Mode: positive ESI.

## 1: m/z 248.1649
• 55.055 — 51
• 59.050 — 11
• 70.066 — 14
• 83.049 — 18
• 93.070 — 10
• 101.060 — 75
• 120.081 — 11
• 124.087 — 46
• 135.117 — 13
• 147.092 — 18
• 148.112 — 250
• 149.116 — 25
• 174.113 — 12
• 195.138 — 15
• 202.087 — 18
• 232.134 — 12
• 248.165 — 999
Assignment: Ion formula C15H22NO2+; adduct and structure open. RT 146 s.
Peaks: 55.055 C4H7+ (loss of C11H15NO2); 59.050 C3H7O+ (loss of C12H15NO); 70.066 C4H8N+ (loss of C11H14O2); 83.049 C5H7O+ (loss of C10H15NO); 93.070 C7H9+ (loss of C8H13NO2); 101.060 C5H9O2+ (loss of C10H13N); 120.081 C8H10N+ (loss of C7H12O2); 135.117 C10H15+ (loss of C5H7NO2); 148.112 C10H14N+ (loss of C5H8O2); 195.138 C12H19O2+ (loss of C3H3N); 232.134 C14H18NO2+ (loss of CH4); 248.165 C15H22NO2+ precursor

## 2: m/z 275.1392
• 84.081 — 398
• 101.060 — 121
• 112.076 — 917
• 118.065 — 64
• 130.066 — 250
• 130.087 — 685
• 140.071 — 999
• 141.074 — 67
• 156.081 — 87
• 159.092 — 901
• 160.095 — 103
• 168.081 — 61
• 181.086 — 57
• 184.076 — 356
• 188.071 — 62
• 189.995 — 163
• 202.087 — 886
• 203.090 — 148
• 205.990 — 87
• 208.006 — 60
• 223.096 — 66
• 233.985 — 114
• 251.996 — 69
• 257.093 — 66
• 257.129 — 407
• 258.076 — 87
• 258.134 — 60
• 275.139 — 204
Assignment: Best formula C15H18N2O3 as [M+H]+; not identified further. RT 149 s.
Peaks: 84.081 C5H10N+ (loss of C10H9NO3); 101.060 C5H9O2+ (loss of C10H10N2O); 112.076 C6H10NO+ (loss of C9H9NO2); 118.065 C8H8N+ (loss of C7H11NO3); 130.066 C9H8N+ (loss of C6H11NO3); 130.087 C6H12NO2+ (loss of C9H7NO); 140.071 C7H10NO2+ (loss of C8H9NO); 156.081 C11H10N+ (loss of C4H9NO3); 159.092 C10H11N2+ (loss of C5H8O3); 168.081 C12H10N+ (loss of C3H9NO3); 181.086 C10H13O3+ (loss of C5H6N2); 184.076 C12H10NO+ (loss of C3H9NO2); 188.071 C11H10NO2+ (loss of C4H9NO); 202.087 C12H12NO2+ (loss of C3H7NO); 257.129 C15H17N2O2+ (loss of H2O); 275.139 C15H19N2O3+ precursor

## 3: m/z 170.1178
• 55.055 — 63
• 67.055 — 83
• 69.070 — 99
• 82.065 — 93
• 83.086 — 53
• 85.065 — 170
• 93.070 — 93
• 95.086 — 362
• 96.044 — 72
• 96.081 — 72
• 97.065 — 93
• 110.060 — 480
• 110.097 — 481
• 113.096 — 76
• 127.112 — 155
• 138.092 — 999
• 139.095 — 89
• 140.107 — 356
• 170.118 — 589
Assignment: Ion formula C9H16NO2+; adduct and structure open. RT 151 s.
Peaks: 55.055 C4H7+ (loss of C5H9NO2); 67.055 C5H7+ (loss of C4H9NO2); 69.070 C5H9+ (loss of C4H7NO2); 82.065 C5H8N+ (loss of C4H8O2); 83.086 C6H11+ (loss of C3H5NO2); 85.065 C5H9O+ (loss of C4H7NO); 93.070 C7H9+ (loss of C2H7NO2); 95.086 C7H11+ (loss of C2H5NO2); 96.044 C5H6NO+ (loss of C4H10O); 96.081 C6H10N+ (loss of C3H6O2); 97.065 C6H9O+ (loss of C3H7NO); 110.060 C6H8NO+ (loss of C3H8O); 110.097 C7H12N+ (loss of C2H4O2); 113.096 C7H13O+ (loss of C2H3NO); 127.112 C8H15O+ (loss of HNCO); 138.092 C8H12NO+ (loss of CH4O); 140.107 C8H14NO+ (loss of CH2O); 170.118 C9H16NO2+ precursor

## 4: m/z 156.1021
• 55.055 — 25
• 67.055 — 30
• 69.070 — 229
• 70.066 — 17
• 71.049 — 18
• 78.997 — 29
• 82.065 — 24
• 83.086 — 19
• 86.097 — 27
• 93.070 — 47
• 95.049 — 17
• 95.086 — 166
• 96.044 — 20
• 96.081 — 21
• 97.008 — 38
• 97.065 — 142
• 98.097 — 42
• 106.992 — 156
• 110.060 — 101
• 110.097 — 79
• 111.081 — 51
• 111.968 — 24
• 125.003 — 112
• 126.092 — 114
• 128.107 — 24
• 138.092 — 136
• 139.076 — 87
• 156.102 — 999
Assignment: Ion formula C8H14NO2+; adduct and structure open. RT 152 s.
Peaks: 55.055 C4H7+ (loss of C4H7NO2); 67.055 C5H7+ (loss of C3H7NO2); 69.070 C5H9+ (loss of C3H5NO2); 70.066 C4H8N+ (loss of C4H6O2); 71.049 C4H7O+ (loss of C4H7NO); 82.065 C5H8N+ (loss of C3H6O2); 83.086 C6H11+ (loss of C2H3NO2); 86.097 C5H12N+ (loss of C3H2O2); 93.070 C7H9+ (loss of CH5NO2); 95.049 C6H7O+ (loss of C2H7NO); 95.086 C7H11+ (loss of CH3NO2); 96.044 C5H6NO+ (loss of C3H8O); 96.081 C6H10N+ (loss of C2H4O2); 97.065 C6H9O+ (loss of C2H5NO); 98.097 C6H12N+ (loss of C2H2O2); 110.060 C6H8NO+ (loss of C2H6O); 110.097 C7H12N+ (loss of CH2O2); 111.081 C7H11O+ (loss of CH3NO); 126.092 C7H12NO+ (loss of CH2O); 128.107 C7H14NO+ (loss of CO); 138.092 C8H12NO+ (loss of H2O); 139.076 C8H11O2+ (loss of NH3); 156.102 C8H14NO2+ precursor

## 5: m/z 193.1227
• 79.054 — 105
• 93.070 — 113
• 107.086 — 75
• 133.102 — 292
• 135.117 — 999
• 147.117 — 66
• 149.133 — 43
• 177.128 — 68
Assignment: Ion formula C12H17O2+; adduct and structure open. RT 155 s.
Peaks: 79.054 C6H7+ (loss of C6H10O2); 93.070 C7H9+ (loss of C5H8O2); 107.086 C8H11+ (loss of C4H6O2); 133.102 C10H13+ (loss of C2H4O2); 135.117 C10H15+ (loss of C2H2O2); 147.117 C11H15+ (loss of CH2O2); 149.133 C11H17+ (loss of CO2)

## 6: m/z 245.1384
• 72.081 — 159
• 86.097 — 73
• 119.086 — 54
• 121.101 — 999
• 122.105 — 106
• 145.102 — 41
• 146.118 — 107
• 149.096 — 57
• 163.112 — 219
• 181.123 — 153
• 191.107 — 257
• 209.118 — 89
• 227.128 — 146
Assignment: Likely formula C12H20O5 ([M+H]+, ion C12H21O5+). RT 156 s.
Peaks: 119.086 C9H11+ (loss of C3H10O5); 121.101 C9H13+ (loss of C3H8O5); 145.102 C11H13+ (loss of CH8O5); 149.096 C10H13O+ (loss of C2H8O4); 163.112 C11H15O+ (loss of CH6O4); 181.123 C11H17O2+ (loss of CH2O2 + H2O); 191.107 C12H15O2+ (loss of 3 H2O); 209.118 C12H17O3+ (loss of 2 H2O); 227.128 C12H19O4+ (loss of H2O)

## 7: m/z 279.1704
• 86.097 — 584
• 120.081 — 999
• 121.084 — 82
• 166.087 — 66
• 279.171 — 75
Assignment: Neutral formula C15H22N2O3 ([M+H]+); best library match H-Phe-Leu-OH, SMILES CC(C)CC(NC(=O)C(N)Cc1ccccc1)C(=O)O. Could also be Phenylalanylisoleucine (CCC(C)C(NC(=O)C(N)Cc1ccccc1)C(=O)O). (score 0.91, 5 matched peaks). RT 158 s.
Peaks: 86.097 C5H12N+ (loss of C10H11NO3); 120.081 C8H10N+ (loss of C7H13NO3); 279.171 C15H23N2O3+ precursor

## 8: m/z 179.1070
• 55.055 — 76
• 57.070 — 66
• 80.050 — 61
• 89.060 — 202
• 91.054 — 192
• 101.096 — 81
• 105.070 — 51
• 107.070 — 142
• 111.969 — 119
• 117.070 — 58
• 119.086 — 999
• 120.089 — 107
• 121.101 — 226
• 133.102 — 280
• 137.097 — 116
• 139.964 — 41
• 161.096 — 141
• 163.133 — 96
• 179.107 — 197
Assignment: Ion formula C11H15O2+; adduct and structure open. RT 161 s.
Peaks: 55.055 C4H7+ (loss of C7H8O2); 57.070 C4H9+ (loss of C7H6O2); 91.054 C7H7+ (loss of C4H8O2); 105.070 C8H9+ (loss of C3H6O2); 117.070 C9H9+ (loss of C2H6O2); 119.086 C9H11+ (loss of C2H4O2); 121.101 C9H13+ (loss of C2H2O2); 133.102 C10H13+ (loss of CH2O2); 137.097 C9H13O+ (loss of C2H2O); 161.096 C11H13O+ (loss of H2O); 179.107 C11H15O2+ precursor

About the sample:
Species: Homo sapiens
Instrument: Q Exactive
Treatment: vegan diet
Material form: lyophilized
Method: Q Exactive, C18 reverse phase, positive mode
Extract: methanol-water (1:1)
Material: feces
Dataset: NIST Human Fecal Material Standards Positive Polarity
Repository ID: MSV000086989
